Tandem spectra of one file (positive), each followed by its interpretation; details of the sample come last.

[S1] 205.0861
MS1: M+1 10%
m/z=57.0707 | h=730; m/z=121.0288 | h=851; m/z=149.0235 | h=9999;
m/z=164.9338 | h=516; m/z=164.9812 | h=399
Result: Composition C12H13O3+; not identified further. RT = 12.9 min CE 30.
Peaks:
57.0707 = C4H9+
121.0288 = C7H5O2+
149.0235 = C8H5O3+

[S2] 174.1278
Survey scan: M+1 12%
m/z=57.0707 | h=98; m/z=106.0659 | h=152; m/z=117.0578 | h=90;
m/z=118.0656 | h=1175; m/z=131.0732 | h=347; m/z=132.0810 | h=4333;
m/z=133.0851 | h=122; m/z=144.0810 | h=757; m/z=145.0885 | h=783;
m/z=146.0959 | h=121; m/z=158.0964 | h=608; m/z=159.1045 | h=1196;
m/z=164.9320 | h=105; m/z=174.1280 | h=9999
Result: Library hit: 2,2,4-Trimethyl-1,2-dihydroquinoline; C12H15N; [M+H]+; c1ccc2c(c1)C(C)=CC(C)(C)N2. RT = 12.9 min CE 30.
Peaks:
118.0656 = C8H8N+
132.0810 = C9H10N+
144.0810 = C10H10N+
145.0885 = C10H11N+•
158.0964 = C11H12N+
159.1045 = C11H13N+•
174.1280 = C12H16N+ precursor

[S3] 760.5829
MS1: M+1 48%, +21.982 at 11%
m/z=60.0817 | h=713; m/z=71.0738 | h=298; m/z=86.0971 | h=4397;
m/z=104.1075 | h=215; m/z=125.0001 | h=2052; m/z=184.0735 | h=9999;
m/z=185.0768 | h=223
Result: Lipid: PC 34:1 (C42H82NO8P, [M+H]+). RT = 12.9 min CE 30.
Peaks:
60.0817 = C3H10N+
86.0971 = C5H12N+
125.0001 = C2H6O4P+
184.0735 = C5H15NO4P+

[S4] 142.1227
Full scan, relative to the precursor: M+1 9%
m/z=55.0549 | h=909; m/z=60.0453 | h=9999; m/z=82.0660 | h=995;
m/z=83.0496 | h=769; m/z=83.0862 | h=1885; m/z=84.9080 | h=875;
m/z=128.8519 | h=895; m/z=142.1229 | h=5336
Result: Composition C8H16NO+; not identified further. RT = 12.9 min CE 30.
Peaks:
55.0549 = C4H7+
60.0453 = C2H6NO+
82.0660 = C5H8N+
83.0496 = C5H7O+
83.0862 = C6H11+
142.1229 = C8H16NO+ precursor

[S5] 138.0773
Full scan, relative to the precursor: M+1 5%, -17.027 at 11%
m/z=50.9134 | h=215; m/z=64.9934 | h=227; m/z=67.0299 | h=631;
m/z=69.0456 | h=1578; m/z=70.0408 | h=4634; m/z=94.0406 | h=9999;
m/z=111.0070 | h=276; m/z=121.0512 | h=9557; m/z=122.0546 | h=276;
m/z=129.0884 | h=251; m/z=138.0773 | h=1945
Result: C5H8N5+; most likely C5H7N5 as [M+H]+. No structure assigned. RT = 13.0 min CE 30.
Peaks:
67.0299 = C3H3N2+
69.0456 = C3H5N2+
94.0406 = C4H4N3+
121.0512 = C5H5N4+
138.0773 = C5H8N5+ precursor

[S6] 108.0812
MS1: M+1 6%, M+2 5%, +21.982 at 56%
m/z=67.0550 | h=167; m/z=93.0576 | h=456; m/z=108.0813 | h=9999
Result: Composition C7H10N+; not identified further. RT = 13.0 min CE 30.
Peaks:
67.0550 = C5H7+
93.0576 = C6H7N+•
108.0813 = C7H10N+ precursor

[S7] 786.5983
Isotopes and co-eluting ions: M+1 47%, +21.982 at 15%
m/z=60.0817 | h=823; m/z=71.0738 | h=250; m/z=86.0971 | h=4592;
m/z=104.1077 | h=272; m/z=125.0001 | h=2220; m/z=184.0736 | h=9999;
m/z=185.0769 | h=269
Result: Level 3: PC 36:2 | C44H84NO8P | [M+H]+. Only the total of carbons and double bonds is known. RT = 13.0 min CE 30.
Peaks:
60.0817 = C3H10N+
86.0971 = C5H12N+
125.0001 = C2H6O4P+
184.0736 = C5H15NO4P+

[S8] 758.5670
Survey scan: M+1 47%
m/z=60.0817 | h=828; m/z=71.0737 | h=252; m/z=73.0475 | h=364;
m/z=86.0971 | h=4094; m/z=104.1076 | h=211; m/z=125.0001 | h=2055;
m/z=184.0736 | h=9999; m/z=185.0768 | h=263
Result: PC 34:2, C42H80NO8P, [M+H]+; phosphatidylcholine by its class-specific fragments. RT = 13.0 min CE 30.
Peaks:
60.0817 = C3H10N+
86.0971 = C5H12N+
125.0001 = C2H6O4P+
184.0736 = C5H15NO4P+

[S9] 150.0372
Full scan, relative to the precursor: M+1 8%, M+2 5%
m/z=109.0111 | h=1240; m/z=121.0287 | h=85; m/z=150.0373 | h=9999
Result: Composition C8H8NS+; not identified further. Class: Benzothiazoles. RT = 13.0 min CE 30.
Peaks:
109.0111 = C6H5S+
150.0373 = C8H8NS+ precursor

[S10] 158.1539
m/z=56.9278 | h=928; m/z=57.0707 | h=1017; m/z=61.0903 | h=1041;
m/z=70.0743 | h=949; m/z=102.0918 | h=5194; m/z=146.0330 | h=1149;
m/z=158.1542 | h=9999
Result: Composition C9H20NO+; not identified further. RT = 13.0 min CE 30.
Peaks:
57.0707 = C4H9+
102.0918 = C5H12NO+
158.1542 = C9H20NO+ precursor
Chance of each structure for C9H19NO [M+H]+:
N,N-dibutylformamide, CCCCN(C=O)CCCC, p=0.33
N-tert-butyl-2,2-dimethylpropanamide, CC(C)(C)NC(=O)C(C)(C)C, p=0.05
none of these, p=0.62

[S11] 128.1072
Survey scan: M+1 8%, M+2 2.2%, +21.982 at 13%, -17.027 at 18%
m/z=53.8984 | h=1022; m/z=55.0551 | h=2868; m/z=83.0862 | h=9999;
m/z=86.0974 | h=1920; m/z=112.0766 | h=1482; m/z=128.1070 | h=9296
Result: Composition C7H14NO+; not identified further. RT = 13.0 min CE 30.
Peaks:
55.0551 = C4H7+
83.0862 = C6H11+
86.0974 = C5H12N+
112.0766 = C6H10NO+
128.1070 = C7H14NO+ precursor
Chance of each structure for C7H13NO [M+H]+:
N-Cyclohexylformamide, O=CNC1CCCCC1, p=0.47
Cyclohexanecarboxamide, NC(=O)C1CCCCC1, p=0.09
none of these, p=0.44

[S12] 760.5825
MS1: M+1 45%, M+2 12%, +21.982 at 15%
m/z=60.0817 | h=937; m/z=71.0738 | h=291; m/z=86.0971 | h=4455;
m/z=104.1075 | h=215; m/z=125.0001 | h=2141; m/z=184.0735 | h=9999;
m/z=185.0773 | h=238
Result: phosphatidylcholine; PC 34:1; C42H82NO8P; [M+H]+. RT = 13.0 min CE 30.
Peaks:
60.0817 = C3H10N+
86.0971 = C5H12N+
125.0001 = C2H6O4P+
184.0735 = C5H15NO4P+

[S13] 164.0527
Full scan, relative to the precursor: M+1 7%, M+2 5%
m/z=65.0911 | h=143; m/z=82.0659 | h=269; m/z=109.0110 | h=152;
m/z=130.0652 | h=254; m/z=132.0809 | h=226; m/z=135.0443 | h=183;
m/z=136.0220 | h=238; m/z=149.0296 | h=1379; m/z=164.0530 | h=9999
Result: C9H10NS+; most likely C9H9NS as [M+H]+. No structure assigned. RT = 13.0 min CE 30.
Peaks:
82.0659 = C5H8N+
109.0110 = C6H5S+
130.0652 = C9H8N+
132.0809 = C9H10N+
136.0220 = C7H6NS+
149.0296 = C8H7NS+•
164.0530 = C9H10NS+ precursor
Chance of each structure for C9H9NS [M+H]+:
2-ethyl-1,3-benzothiazole, CCc1nc2ccccc2s1, p=0.21
none of these, p=0.79

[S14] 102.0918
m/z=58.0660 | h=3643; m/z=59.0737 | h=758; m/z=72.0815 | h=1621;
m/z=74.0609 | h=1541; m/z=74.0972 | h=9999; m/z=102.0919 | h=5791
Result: Composition C5H12NO+; not identified further. RT = 13.0 min CE 30.
Peaks:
58.0660 = C3H8N+
72.0815 = C4H10N+
74.0609 = C3H8NO+
74.0972 = C4H12N+
102.0919 = C5H12NO+ precursor

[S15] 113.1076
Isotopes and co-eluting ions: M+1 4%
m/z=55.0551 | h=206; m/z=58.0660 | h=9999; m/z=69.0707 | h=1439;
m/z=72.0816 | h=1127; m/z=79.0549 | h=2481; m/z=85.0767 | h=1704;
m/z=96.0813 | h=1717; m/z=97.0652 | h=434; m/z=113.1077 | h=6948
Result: C6H13N2+; most likely C6H12N2 as [M+H]+. No structure assigned. RT = 13.1 min CE 30.
Peaks:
58.0660 = C3H8N+
69.0707 = C5H9+
72.0816 = C4H10N+
85.0767 = C4H9N2+
96.0813 = C6H10N+
113.1077 = C6H13N2+ precursor

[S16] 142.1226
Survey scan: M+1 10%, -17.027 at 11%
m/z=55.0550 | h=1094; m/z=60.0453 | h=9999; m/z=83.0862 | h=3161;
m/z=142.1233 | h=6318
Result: C8H16NO+; most likely C8H15NO as [M+H]+. No structure assigned. RT = 13.1 min CE 30.
Peaks:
55.0550 = C4H7+
60.0453 = C2H6NO+
83.0862 = C6H11+
142.1233 = C8H16NO+ precursor
Chance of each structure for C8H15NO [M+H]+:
N-Cyclohexylacetamide, CC(=O)NC1CCCCC1, p=0.47
none of these, p=0.53

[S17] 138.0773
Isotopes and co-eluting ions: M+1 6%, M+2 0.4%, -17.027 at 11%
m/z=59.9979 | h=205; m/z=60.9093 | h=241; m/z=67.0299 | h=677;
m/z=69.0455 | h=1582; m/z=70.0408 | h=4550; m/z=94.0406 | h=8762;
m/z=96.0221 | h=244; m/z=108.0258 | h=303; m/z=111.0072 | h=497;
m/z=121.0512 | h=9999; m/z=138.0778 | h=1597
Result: C5H8N5+; most likely C5H7N5 as [M+H]+. No structure assigned. RT = 13.1 min CE 30.
Peaks:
67.0299 = C3H3N2+
69.0455 = C3H5N2+
94.0406 = C4H4N3+
121.0512 = C5H5N4+
138.0778 = C5H8N5+ precursor

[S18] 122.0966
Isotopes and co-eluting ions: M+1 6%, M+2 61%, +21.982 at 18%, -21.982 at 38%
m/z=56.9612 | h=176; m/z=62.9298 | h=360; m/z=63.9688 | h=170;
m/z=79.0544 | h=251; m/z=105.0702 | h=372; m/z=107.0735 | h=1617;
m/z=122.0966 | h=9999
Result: C8H12N+; most likely C8H11N as [M+H]+. No structure assigned. Class: Benzene and substituted derivatives. RT = 13.1 min CE 30.
Peaks:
79.0544 = C6H7+
105.0702 = C8H9+
107.0735 = C7H9N+•
122.0966 = C8H12N+ precursor
Chance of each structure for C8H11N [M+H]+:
2,5-Xylidine, Cc1ccc(C)c(N)c1, p=0.29
2,3-Xylidine, Cc1cccc(N)c1C, p=0.11
2,6-Xylidine, Cc1cccc(C)c1N, p=0.08
3,5-Xylidine, Cc1cc(C)cc(N)c1, p=0.06
2,4-Dimethylaniline, Cc1ccc(N)c(C)c1, p=0.05
none of these, p=0.41

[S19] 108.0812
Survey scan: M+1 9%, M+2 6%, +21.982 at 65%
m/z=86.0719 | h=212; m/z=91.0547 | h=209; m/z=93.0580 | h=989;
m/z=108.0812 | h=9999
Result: Composition C7H10N+; not identified further. RT = 13.1 min CE 30.
Peaks:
91.0547 = C7H7+
93.0580 = C6H7N+•
108.0812 = C7H10N+ precursor
Chance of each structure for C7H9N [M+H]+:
o-Toluidine, Cc1ccccc1N, p=0.15
4-Methylaniline, Cc1ccc(N)cc1, p=0.07
N-Methylaniline, CNc1ccccc1, p=0.06
2,4-Lutidine, Cc1ccnc(C)c1, p=0.04
none of these, p=0.68

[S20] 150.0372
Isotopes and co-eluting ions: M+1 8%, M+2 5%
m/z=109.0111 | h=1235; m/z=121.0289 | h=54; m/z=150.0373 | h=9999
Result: Composition C8H8NS+; not identified further. RT = 13.1 min CE 30.
Peaks:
109.0111 = C6H5S+
150.0373 = C8H8NS+ precursor

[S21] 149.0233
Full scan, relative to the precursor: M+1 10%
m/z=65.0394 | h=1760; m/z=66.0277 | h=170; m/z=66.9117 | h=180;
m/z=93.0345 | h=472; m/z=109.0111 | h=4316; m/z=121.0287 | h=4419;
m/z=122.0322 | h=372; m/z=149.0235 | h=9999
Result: Composition C8H5O3+; not identified further. RT = 13.1 min CE 30.
Peaks:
65.0394 = C5H5+
93.0345 = C6H5O+
121.0287 = C7H5O2+
149.0235 = C8H5O3+ precursor

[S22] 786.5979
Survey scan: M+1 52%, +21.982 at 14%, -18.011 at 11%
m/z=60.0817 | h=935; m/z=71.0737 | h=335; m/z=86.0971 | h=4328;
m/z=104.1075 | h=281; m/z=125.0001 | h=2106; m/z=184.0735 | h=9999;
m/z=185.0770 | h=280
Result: phosphatidylcholine; PC 36:2; C44H84NO8P; [M+H]+. RT = 13.1 min CE 30.
Peaks:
60.0817 = C3H10N+
86.0971 = C5H12N+
125.0001 = C2H6O4P+
184.0735 = C5H15NO4P+

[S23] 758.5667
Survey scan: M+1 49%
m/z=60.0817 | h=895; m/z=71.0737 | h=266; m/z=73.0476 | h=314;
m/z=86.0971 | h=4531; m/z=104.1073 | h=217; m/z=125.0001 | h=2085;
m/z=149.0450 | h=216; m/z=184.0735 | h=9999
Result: PC 34:2, C42H80NO8P, [M+H]+; phosphatidylcholine by its class-specific fragments. RT = 13.1 min CE 30.
Peaks:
60.0817 = C3H10N+
86.0971 = C5H12N+
125.0001 = C2H6O4P+
184.0735 = C5H15NO4P+

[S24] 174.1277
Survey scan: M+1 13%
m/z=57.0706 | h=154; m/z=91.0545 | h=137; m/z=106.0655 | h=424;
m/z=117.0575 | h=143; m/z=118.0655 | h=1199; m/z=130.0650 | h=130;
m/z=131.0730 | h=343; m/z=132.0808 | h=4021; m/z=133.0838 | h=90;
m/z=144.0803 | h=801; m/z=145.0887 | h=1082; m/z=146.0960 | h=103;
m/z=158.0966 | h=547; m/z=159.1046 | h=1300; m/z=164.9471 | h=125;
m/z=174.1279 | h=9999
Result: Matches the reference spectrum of 2,2,4-Trimethyl-1,2-dihydroquinoline. Formula C12H15N, ion [M+H]+, structure CC1=CC(C)(C)Nc2ccccc21. Belongs to Organoheterocyclic compounds / Quinolines and derivatives. RT = 13.1 min CE 30.
Peaks:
118.0655 = C8H8N+
132.0808 = C9H10N+
145.0887 = C10H11N+•
158.0966 = C11H12N+
159.1046 = C11H13N+•
174.1279 = C12H16N+ precursor

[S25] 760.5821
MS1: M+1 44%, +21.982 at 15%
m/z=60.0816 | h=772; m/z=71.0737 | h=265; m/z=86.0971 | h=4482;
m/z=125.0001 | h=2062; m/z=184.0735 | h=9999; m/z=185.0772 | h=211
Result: PC 34:1, C42H82NO8P, [M+H]+; phosphatidylcholine by its class-specific fragments. RT = 13.1 min CE 30.
Peaks:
60.0816 = C3H10N+
86.0971 = C5H12N+
125.0001 = C2H6O4P+
184.0735 = C5H15NO4P+

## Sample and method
Sample origin: Homo sapiens
Acquired on: Thermo Q Exactive Orbitrap
Sample: time: 24 h; strain: 5637 bladder cancer cell line; material: cultured cells; treatment: normoxia (control); method: positive mode, reversed phase; chromatography: Reversed phase; Acquity UPLC HSS T3 (150 x 2.1mm,1.8um)
Project: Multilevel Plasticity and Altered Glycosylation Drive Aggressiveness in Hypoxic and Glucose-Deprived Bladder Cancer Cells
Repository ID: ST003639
